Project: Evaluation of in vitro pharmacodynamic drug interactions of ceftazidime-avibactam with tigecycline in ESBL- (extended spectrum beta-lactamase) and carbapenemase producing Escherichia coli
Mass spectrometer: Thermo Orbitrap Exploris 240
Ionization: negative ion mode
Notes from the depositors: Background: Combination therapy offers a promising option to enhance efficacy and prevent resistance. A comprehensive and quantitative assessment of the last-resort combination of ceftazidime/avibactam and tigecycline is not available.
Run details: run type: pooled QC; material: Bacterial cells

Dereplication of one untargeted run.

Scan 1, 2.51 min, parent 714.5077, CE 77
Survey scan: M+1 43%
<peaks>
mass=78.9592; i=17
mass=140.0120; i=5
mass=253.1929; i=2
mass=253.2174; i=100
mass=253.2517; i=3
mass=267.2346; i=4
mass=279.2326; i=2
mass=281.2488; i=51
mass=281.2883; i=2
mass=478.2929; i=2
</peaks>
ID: Head-group and chain ions give phosphatidylethanolamine: PE 16:1_18:1, C39H74NO8P, [M-H]-.
Fragment ions: 281.2488 = C18H33O2-; 253.2174 = C16H29O2-; 140.0120 = C2H7NO4P-; 78.9592 = O3P-

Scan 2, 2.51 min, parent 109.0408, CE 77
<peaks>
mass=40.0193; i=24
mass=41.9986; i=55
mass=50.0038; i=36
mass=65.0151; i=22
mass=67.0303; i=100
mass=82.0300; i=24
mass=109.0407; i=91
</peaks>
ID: Likely formula C5H6N2O ([M-H]-, ion C5H5N2O-). (p = 0.99).
Structure candidates for C5H6N2O [M-H]-, most likely first: N-[(Z)-2-cyanoethenyl]acetamide, CC(=O)NC=CC#N 0.30; N-(1-cyanoethenyl)acetamide, C=C(C#N)NC(C)=O 0.08; none of these 0.62
Fragment ions: 109.0407 = C5H5N2O- (precursor); 82.0300 = C4H4NO- loss of HCN; 67.0303 = C3H3N2- loss of C2H2O; 65.0151 = C3HN2- loss of C2H4O; 50.0038 = C3N- loss of C2H5NO; 41.9986 = CNO- loss of C4H5N; 40.0193 = C2H2N- loss of C3H3NO

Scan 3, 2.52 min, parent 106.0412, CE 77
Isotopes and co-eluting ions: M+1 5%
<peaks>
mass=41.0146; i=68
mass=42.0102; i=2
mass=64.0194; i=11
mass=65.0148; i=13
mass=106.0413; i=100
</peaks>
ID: Likely formula C5H5N3 ([M-H]-, ion C5H4N3-). (p = 0.90).
Structure candidates for C5H5N3 [M-H]-, most likely first: 5-ethynyl-1H-imidazol-2-amine, C#Cc1cnc(N)[nH]1 0.11; CC(CC#N)=NC#N (in silico) 0.04; none of these 0.85
Fragment ions: 106.0413 = C5H4N3- (precursor); 65.0148 = C3HN2- loss of C2H3N; 64.0194 = C4H2N- loss of CH2N2

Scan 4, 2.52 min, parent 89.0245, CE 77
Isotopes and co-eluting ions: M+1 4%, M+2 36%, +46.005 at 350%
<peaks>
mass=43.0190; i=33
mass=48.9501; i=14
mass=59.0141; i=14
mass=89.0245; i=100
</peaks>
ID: Composition C3H5O3-; not identified further. (p = 1.00).
Fragment ions: 89.0245 = C3H5O3- (precursor); 59.0141 = C2H3O2- loss of CH2O; 43.0190 = C2H3O- loss of CH2O2

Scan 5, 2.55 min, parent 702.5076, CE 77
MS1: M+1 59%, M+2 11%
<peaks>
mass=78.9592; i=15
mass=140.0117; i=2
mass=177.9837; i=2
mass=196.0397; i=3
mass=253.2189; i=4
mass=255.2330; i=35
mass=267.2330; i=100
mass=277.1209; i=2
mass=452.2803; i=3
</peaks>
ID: [M-H]- of PE 16:0_17:1, C38H74NO8P (rule-based lipid annotation).
Fragment ions: 267.2330 = C17H31O2-; 255.2330 = C16H31O2-; 78.9592 = O3P-

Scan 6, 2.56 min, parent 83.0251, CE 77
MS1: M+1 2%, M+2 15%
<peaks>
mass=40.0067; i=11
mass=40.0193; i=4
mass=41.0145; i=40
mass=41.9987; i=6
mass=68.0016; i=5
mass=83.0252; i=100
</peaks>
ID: Composition C3H3N2O-; not identified further. (p = 1.00).
Fragment ions: 83.0252 = C3H3N2O- (precursor); 68.0016 = C2N2O-•; 41.9987 = CNO- loss of C2H3N; 40.0193 = C2H2N- loss of HNCO

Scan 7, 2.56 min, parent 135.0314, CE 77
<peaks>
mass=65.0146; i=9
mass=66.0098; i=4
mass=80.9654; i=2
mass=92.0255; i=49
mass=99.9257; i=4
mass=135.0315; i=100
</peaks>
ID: Composition C5H3N4O-; not identified further. Class: Imidazopyrimidines. (p = 1.00).
Fragment ions: 135.0315 = C5H3N4O- (precursor); 92.0255 = C4H2N3- loss of HNCO; 65.0146 = C3HN2- loss of C2H2N2O

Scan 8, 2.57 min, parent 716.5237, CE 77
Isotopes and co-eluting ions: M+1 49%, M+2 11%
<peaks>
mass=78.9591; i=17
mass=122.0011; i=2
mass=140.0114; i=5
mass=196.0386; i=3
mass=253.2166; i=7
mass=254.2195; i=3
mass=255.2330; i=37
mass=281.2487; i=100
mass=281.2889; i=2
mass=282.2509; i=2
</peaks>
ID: Head-group and chain ions give phosphatidylethanolamine: PE 16:0_18:1, C39H76NO8P, [M-H]-. Chain lengths come from the fragments; sn-positions and double-bond positions are open.
Fragment ions: 281.2487 = C18H33O2-; 255.2330 = C16H31O2-; 253.2166 = C16H29O2-; 140.0114 = C2H7NO4P-; 78.9591 = O3P-

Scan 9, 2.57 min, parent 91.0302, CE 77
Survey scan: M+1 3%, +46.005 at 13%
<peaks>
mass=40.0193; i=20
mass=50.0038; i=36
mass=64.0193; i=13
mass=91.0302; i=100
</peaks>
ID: Composition C5H3N2-; not identified further. (p = 1.00).
Fragment ions: 91.0302 = C5H3N2- (precursor); 64.0193 = C4H2N- loss of HCN; 50.0038 = C3N- loss of C2H3N

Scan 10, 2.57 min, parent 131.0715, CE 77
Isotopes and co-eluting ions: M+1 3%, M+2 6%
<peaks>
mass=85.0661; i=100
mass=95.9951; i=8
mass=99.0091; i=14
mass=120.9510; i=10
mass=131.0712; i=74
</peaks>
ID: Composition C6H11O3-; not identified further. (p = 1.00).
Fragment ions: 131.0712 = C6H11O3- (precursor); 85.0661 = C5H9O- loss of CH2O2

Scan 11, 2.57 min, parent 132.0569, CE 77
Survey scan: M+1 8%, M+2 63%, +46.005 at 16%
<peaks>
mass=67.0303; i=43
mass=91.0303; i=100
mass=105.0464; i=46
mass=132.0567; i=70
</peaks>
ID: Likely formula C7H7N3 ([M-H]-, ion C7H6N3-). (p = 0.99).
Structure candidates for C7H7N3 [M-H]-, most likely first: 4-(1H-imidazol-5-yl)but-3-enenitrile, N#CCC=Cc1cnc[nH]1 0.05; 3-(cyanomethyl)pentanedinitrile, N#CCC(CC#N)CC#N 0.05; 1-(1H-pyrrol-2-yl)imidazole, c1c[nH]c(-n2ccnc2)c1 0.04; none of these 0.86
Fragment ions: 132.0567 = C7H6N3- (precursor); 105.0464 = C6H5N2- loss of HCN; 91.0303 = C5H3N2- loss of C2H3N; 67.0303 = C3H3N2- loss of C4H3N

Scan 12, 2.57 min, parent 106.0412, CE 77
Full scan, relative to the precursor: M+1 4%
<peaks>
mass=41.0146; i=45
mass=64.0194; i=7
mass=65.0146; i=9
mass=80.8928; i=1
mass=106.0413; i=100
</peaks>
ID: Likely formula C5H5N3 ([M-H]-, ion C5H4N3-). (p = 0.90).
Structure candidates for C5H5N3 [M-H]-, most likely first: 5-ethynyl-1H-imidazol-2-amine, C#Cc1cnc(N)[nH]1 0.11; CC(CC#N)=NC#N (in silico) 0.04; none of these 0.85
Fragment ions: 106.0413 = C5H4N3- (precursor); 65.0146 = C3HN2- loss of C2H3N; 64.0194 = C4H2N- loss of CH2N2

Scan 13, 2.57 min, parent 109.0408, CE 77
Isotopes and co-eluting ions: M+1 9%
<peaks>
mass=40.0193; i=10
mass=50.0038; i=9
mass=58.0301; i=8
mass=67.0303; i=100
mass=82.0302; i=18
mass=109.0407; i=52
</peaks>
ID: Likely formula C5H6N2O ([M-H]-, ion C5H5N2O-). (p = 0.99).
Structure candidates for C5H6N2O [M-H]-, most likely first: N-[(Z)-2-cyanoethenyl]acetamide, CC(=O)NC=CC#N 0.36; N-(1-cyanoethenyl)acetamide, C=C(C#N)NC(C)=O 0.12; 1-Acetylimidazole, CC(=O)n1ccnc1 0.04; none of these 0.48
Fragment ions: 109.0407 = C5H5N2O- (precursor); 82.0302 = C4H4NO- loss of HCN; 67.0303 = C3H3N2- loss of C2H2O; 50.0038 = C3N- loss of C2H5NO; 40.0193 = C2H2N- loss of C3H3NO

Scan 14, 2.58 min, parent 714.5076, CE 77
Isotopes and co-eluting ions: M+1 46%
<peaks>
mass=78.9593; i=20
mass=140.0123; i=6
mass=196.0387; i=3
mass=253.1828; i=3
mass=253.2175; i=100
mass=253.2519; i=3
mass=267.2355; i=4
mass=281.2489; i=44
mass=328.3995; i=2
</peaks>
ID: Head-group and chain ions give phosphatidylethanolamine: PE 16:1_18:1, C39H74NO8P, [M-H]-. Chain lengths come from the fragments; sn-positions and double-bond positions are open.
Fragment ions: 281.2489 = C18H33O2-; 253.2175 = C16H29O2-; 140.0123 = C2H7NO4P-; 78.9593 = O3P-

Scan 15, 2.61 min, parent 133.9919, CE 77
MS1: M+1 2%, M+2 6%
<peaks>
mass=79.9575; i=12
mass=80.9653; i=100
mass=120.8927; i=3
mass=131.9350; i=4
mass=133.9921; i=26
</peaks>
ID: Likely formula C3H5NO3S ([M-H]-, ion C3H4NO3S-). (p = 0.91).
Structure candidates for C3H5NO3S [M-H]-, most likely first: 2-cyanoethanesulfonic acid, N#CCCS(=O)(=O)O 0.48; 1-cyanoethyl hydrogen sulfite, CC(C#N)OS(=O)O 0.04; none of these 0.48
Fragment ions: 133.9921 = C3H4NO3S- (precursor); 80.9653 = HO3S- loss of C3H3N

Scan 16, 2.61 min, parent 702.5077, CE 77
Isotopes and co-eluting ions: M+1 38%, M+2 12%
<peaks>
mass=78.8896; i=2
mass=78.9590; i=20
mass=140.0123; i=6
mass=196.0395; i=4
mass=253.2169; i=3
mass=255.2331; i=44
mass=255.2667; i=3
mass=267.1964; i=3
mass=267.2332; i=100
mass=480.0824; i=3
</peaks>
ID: Lipid: PE 16:0_17:1 (C38H74NO8P, [M-H]-). Chain lengths come from the fragments; sn-positions and double-bond positions are open.
Fragment ions: 267.2332 = C17H31O2-; 255.2331 = C16H31O2-; 140.0123 = C2H7NO4P-; 78.9590 = O3P-

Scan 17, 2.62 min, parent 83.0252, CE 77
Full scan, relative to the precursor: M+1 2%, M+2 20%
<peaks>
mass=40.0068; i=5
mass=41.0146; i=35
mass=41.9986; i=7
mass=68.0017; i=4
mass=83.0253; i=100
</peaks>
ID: Likely formula C3H4N2O ([M-H]-, ion C3H3N2O-). (p = 0.98).
Structure candidates for C3H4N2O [M-H]-, most likely first: N-cyanoacetamide, CC(=O)NC#N 0.43; none of these 0.57
Fragment ions: 83.0253 = C3H3N2O- (precursor); 68.0017 = C2N2O-•; 41.9986 = CNO- loss of C2H3N

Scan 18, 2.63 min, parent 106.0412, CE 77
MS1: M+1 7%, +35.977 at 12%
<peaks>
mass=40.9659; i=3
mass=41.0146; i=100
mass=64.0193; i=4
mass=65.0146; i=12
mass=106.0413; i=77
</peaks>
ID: Likely formula C5H5N3 ([M-H]-, ion C5H4N3-). (p = 0.90).
Structure candidates for C5H5N3 [M-H]-, most likely first: 5-ethynyl-1H-imidazol-2-amine, C#Cc1cnc(N)[nH]1 0.11; CC(CC#N)=NC#N (in silico) 0.04; none of these 0.85
Fragment ions: 106.0413 = C5H4N3- (precursor); 65.0146 = C3HN2- loss of C2H3N; 64.0193 = C4H2N- loss of CH2N2

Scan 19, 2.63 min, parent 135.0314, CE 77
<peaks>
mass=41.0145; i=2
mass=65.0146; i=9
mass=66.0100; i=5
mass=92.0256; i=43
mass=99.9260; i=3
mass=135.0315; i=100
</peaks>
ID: Composition C5H3N4O-; not identified further. Class: Imidazopyrimidines. (p = 1.00).
Fragment ions: 135.0315 = C5H3N4O- (precursor); 92.0256 = C4H2N3- loss of HNCO; 65.0146 = C3HN2- loss of C2H2N2O

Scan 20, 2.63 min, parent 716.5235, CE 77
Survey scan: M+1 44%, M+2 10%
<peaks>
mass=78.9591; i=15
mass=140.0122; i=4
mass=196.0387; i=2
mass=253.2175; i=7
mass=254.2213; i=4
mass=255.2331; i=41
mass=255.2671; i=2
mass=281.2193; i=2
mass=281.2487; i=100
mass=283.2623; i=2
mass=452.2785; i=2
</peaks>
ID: Lipid: PE 16:0_18:1 (C39H76NO8P, [M-H]-). Chain lengths come from the fragments; sn-positions and double-bond positions are open.
Fragment ions: 281.2487 = C18H33O2-; 255.2331 = C16H31O2-; 253.2175 = C16H29O2-; 78.9591 = O3P-

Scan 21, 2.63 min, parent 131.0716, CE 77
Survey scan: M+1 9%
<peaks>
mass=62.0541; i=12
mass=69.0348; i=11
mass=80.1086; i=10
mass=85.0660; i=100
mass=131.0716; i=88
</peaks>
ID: Composition C6H11O3-; not identified further. (p = 1.00).
Fragment ions: 131.0716 = C6H11O3- (precursor); 85.0660 = C5H9O- loss of CH2O2; 69.0348 = C4H5O- loss of C2H6O2

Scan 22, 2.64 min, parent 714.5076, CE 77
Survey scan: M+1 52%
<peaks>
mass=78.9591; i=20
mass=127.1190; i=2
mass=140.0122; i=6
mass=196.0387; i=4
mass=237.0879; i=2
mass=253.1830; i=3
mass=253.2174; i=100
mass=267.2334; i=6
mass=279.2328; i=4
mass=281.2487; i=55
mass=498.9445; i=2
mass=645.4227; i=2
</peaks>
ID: Head-group and chain ions give phosphatidylethanolamine: PE 16:1_18:1, C39H74NO8P, [M-H]-. Double-bond positions are not determined.
Fragment ions: 281.2487 = C18H33O2-; 267.2334 = C17H31O2-; 253.2174 = C16H29O2-; 196.0387 = C5H11NO5P-; 140.0122 = C2H7NO4P-; 78.9591 = O3P-

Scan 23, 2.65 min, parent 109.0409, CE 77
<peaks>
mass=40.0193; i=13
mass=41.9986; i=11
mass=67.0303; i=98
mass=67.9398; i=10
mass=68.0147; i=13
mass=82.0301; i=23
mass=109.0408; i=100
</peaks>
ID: Likely formula C5H6N2O ([M-H]-, ion C5H5N2O-). (p = 0.97).
Structure candidates for C5H6N2O [M-H]-, most likely first: N-(1-cyanoethenyl)acetamide, C=C(C#N)NC(C)=O 0.09; 1-(1H-pyrazol-4-yl)ethanone, CC(=O)c1cn[nH]c1 0.09; none of these 0.82
Fragment ions: 109.0408 = C5H5N2O- (precursor); 82.0301 = C4H4NO- loss of HCN; 68.0147 = C3H2NO- loss of C2H3N; 67.0303 = C3H3N2- loss of C2H2O; 41.9986 = CNO- loss of C4H5N; 40.0193 = C2H2N- loss of C3H3NO

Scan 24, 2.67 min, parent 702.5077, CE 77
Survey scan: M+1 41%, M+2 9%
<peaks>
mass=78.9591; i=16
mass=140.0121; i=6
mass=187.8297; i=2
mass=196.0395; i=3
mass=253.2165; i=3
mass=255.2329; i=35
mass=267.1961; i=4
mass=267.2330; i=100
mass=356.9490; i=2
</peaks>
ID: phosphatidylethanolamine; PE 16:0_17:1; C38H74NO8P; [M-H]-. Chain lengths come from the fragments; sn-positions and double-bond positions are open.
Fragment ions: 267.2330 = C17H31O2-; 267.1961 = C16H27O3-; 255.2329 = C16H31O2-; 140.0121 = C2H7NO4P-; 78.9591 = O3P-

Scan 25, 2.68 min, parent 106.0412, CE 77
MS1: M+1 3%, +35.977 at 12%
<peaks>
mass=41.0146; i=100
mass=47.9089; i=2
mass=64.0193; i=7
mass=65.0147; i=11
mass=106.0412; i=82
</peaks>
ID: Likely formula C5H5N3 ([M-H]-, ion C5H4N3-). (p = 0.90).
Structure candidates for C5H5N3 [M-H]-, most likely first: 5-ethynyl-1H-imidazol-2-amine, C#Cc1cnc(N)[nH]1 0.11; CC(CC#N)=NC#N (in silico) 0.04; none of these 0.85
Fragment ions: 106.0412 = C5H4N3- (precursor); 65.0147 = C3HN2- loss of C2H3N; 64.0193 = C4H2N- loss of CH2N2

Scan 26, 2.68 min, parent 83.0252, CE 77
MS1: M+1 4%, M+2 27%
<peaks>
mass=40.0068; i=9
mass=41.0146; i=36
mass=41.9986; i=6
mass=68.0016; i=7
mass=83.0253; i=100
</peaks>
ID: Likely formula C3H4N2O ([M-H]-, ion C3H3N2O-). (p = 0.98).
Structure candidates for C3H4N2O [M-H]-, most likely first: N-cyanoacetamide, CC(=O)NC#N 0.43; none of these 0.57
Fragment ions: 83.0253 = C3H3N2O- (precursor); 68.0016 = C2N2O-•; 41.9986 = CNO- loss of C2H3N

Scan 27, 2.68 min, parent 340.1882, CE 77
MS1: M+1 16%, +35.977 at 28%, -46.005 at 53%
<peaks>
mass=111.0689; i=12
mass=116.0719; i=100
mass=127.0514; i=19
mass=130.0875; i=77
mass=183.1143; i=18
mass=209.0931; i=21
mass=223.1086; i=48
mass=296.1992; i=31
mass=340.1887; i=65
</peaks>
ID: Composition C16H26N3O5-; not identified further. (p = 0.99).
Fragment ions: 340.1887 = C16H26N3O5- (precursor); 296.1992 = C15H26N3O3- loss of CO2; 223.1086 = C11H15N2O3-; 209.0931 = C10H13N2O3-; 183.1143 = C9H15N2O2-; 130.0875 = C6H12NO2-; 127.0514 = C5H7N2O2-; 116.0719 = C5H10NO2-

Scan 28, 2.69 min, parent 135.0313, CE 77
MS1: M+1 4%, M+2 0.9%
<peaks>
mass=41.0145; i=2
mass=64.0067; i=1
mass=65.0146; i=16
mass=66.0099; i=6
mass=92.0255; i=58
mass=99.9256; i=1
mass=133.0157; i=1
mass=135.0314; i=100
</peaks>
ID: Composition C5H3N4O-; not identified further. Class: Imidazopyrimidines. (p = 1.00).
Fragment ions: 135.0314 = C5H3N4O- (precursor); 92.0255 = C4H2N3- loss of HNCO; 65.0146 = C3HN2- loss of C2H2N2O

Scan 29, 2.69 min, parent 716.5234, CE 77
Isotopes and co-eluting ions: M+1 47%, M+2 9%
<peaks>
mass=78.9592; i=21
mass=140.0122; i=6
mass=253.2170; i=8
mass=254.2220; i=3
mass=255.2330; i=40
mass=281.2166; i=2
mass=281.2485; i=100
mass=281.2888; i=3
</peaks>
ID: PE 16:0_18:1, C39H76NO8P, [M-H]-; phosphatidylethanolamine by its class-specific fragments.
Fragment ions: 281.2485 = C18H33O2-; 255.2330 = C16H31O2-; 253.2170 = C16H29O2-; 140.0122 = C2H7NO4P-; 78.9592 = O3P-

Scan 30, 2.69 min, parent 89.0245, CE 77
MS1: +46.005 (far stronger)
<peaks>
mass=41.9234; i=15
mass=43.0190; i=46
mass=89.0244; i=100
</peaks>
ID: Composition C3H5O3-; not identified further. (p = 1.00).
Fragment ions: 89.0244 = C3H5O3- (precursor); 43.0190 = C2H3O- loss of CH2O2

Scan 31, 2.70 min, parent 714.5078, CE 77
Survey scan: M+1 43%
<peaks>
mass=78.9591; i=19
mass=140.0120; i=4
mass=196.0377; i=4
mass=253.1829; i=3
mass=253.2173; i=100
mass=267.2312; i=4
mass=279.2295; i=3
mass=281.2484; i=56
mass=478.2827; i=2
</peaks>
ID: Level 3: PE 16:1_18:1 | C39H74NO8P | [M-H]-.
Fragment ions: 281.2484 = C18H33O2-; 253.2173 = C16H29O2-; 140.0120 = C2H7NO4P-; 78.9591 = O3P-

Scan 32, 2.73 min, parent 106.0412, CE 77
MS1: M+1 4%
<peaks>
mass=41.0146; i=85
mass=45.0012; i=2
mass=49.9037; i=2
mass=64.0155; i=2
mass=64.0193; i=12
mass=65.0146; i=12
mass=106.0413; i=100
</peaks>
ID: Composition C5H4N3-; not identified further. (p = 1.00).
Fragment ions: 106.0413 = C5H4N3- (precursor); 65.0146 = C3HN2- loss of C2H3N; 64.0193 = C4H2N- loss of CH2N2

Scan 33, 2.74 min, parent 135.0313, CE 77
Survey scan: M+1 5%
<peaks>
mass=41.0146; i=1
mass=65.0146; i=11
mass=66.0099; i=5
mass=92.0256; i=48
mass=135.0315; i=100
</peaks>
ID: Composition C5H3N4O-; not identified further. Class: Imidazopyrimidines. (p = 1.00).
Fragment ions: 135.0315 = C5H3N4O- (precursor); 92.0256 = C4H2N3- loss of HNCO; 65.0146 = C3HN2- loss of C2H2N2O
